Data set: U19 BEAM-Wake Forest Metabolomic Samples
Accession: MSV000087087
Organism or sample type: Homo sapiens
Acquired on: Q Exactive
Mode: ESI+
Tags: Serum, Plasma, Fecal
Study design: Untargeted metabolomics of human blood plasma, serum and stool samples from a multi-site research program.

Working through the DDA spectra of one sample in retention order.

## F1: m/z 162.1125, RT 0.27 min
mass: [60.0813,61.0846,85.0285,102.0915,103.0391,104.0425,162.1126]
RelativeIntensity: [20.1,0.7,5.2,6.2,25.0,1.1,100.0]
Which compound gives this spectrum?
Composition C7H16NO3+; not identified further.
Peak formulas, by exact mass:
  60.0813 C3H10N+
  85.0285 C4H5O2+ loss of C3H11NO
  102.0915 C5H12NO+ loss of C2H4O2
  103.0391 C4H7O3+ loss of C3H9N
  162.1126 C7H16NO3+ precursor

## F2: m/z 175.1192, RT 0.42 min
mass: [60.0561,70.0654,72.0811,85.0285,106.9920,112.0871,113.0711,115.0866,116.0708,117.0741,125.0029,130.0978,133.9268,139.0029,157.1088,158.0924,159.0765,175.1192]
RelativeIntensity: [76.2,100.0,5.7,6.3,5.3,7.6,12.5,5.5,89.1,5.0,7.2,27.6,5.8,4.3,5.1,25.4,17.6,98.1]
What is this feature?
Level 2: Arginine | C6H14N4O2 | [M+H]+ | N=C(N)NCCCC(N)C(=O)O.
Peak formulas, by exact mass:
  70.0654 C4H8N+
  72.0811 C4H10N+
  112.0871 C5H10N3+ loss of CH5NO2
  113.0711 C5H9N2O+ loss of CH6N2O
  115.0866 C5H11N2O+ loss of CH4N2O
  116.0708 C5H10NO2+ loss of CH5N3
  130.0978 C5H12N3O+ loss of CH3NO
  157.1088 C6H13N4O+ loss of H2O
  158.0924 C6H12N3O2+ loss of NH3
  175.1192 C6H15N4O2+ precursor

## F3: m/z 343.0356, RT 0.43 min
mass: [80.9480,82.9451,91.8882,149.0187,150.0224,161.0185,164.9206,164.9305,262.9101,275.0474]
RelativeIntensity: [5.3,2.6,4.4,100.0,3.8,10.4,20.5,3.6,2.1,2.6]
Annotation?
Not annotated.

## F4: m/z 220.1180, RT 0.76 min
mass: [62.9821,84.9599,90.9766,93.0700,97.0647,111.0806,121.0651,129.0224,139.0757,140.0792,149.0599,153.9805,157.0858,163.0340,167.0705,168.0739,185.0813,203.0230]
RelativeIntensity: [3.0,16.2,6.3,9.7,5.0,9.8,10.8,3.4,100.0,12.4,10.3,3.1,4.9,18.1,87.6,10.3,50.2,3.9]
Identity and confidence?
Likely formula C9H14O5 ([M+NH4]+, ion C9H18NO5+).
Candidates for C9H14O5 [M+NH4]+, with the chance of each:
  0.08 4-oxononanedioic acid, O=C(O)CCCCC(=O)CCC(=O)O
  0.05 5-oxononanedioic acid, O=C(O)CCCC(=O)CCCC(=O)O
  0.87 other
Peak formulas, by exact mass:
  93.0700 C7H9+
  97.0647 C6H9O+
  111.0806 C7H11O+
  121.0651 C8H9O+ loss of CH9NO4
  139.0757 C8H11O2+ loss of CH7NO3
  149.0599 C9H9O2+ loss of H9NO3
  157.0858 C8H13O3+ loss of CH5NO2
  167.0705 C9H11O3+ loss of 2 H2O + NH3
  185.0813 C9H13O4+ loss of H2O + NH3

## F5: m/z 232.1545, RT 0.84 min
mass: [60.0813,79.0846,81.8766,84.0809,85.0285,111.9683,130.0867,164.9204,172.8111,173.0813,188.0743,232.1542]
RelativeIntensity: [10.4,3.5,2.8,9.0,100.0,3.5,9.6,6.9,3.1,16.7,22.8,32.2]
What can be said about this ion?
CAR 4:0, C11H21NO4, [M+H]+; acylcarnitine by its class-specific fragments.
Peak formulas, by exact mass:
  60.0813 C3H10N+
  84.0809 C5H10N+
  85.0285 C4H5O2+
  130.0867 C6H12NO2+
  173.0813 C8H13O4+ loss of C3H9N
  232.1542 C11H22NO4+ precursor

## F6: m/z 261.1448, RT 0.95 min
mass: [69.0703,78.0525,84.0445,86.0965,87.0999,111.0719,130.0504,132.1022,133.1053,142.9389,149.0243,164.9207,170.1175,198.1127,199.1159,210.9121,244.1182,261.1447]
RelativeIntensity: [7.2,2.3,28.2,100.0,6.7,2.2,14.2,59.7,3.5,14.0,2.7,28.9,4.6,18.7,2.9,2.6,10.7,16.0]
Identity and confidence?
Formula C11H20N2O5, ion [M+H]+. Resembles gamma-Glutamylleucine (CC(C)CC(NC(=O)CCC(N)C(=O)O)C(=O)O) but not peak for peak; possibly an isomer.
Peak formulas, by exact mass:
  84.0445 C4H6NO+
  86.0965 C5H12N+
  130.0504 C5H8NO3+
  132.1022 C6H14NO2+
  170.1175 C9H16NO2+ loss of C2H5NO3
  198.1127 C10H16NO3+ loss of CH5NO2
  244.1182 C11H18NO5+ loss of NH3
  261.1447 C11H21N2O5+ precursor

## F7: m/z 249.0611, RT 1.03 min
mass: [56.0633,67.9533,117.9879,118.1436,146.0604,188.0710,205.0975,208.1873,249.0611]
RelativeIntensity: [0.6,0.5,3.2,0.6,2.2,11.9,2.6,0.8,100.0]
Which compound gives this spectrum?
Not annotated.

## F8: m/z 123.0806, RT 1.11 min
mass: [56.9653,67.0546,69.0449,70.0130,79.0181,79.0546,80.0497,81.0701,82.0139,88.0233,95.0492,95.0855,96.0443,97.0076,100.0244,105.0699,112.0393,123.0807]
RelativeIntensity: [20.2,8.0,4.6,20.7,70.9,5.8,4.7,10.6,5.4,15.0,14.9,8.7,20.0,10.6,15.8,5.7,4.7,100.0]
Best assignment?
Likely formula C8H10O ([M+H]+, ion C8H11O+).
Peak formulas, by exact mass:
  67.0546 C5H7+ loss of C3H4O
  79.0181 C5H3O+ loss of C3H8
  79.0546 C6H7+ loss of C2H4O
  81.0701 C6H9+ loss of C2H2O
  95.0492 C6H7O+ loss of C2H4
  95.0855 C7H11+ loss of CO
  105.0699 C8H9+ loss of H2O
  123.0807 C8H11O+ precursor
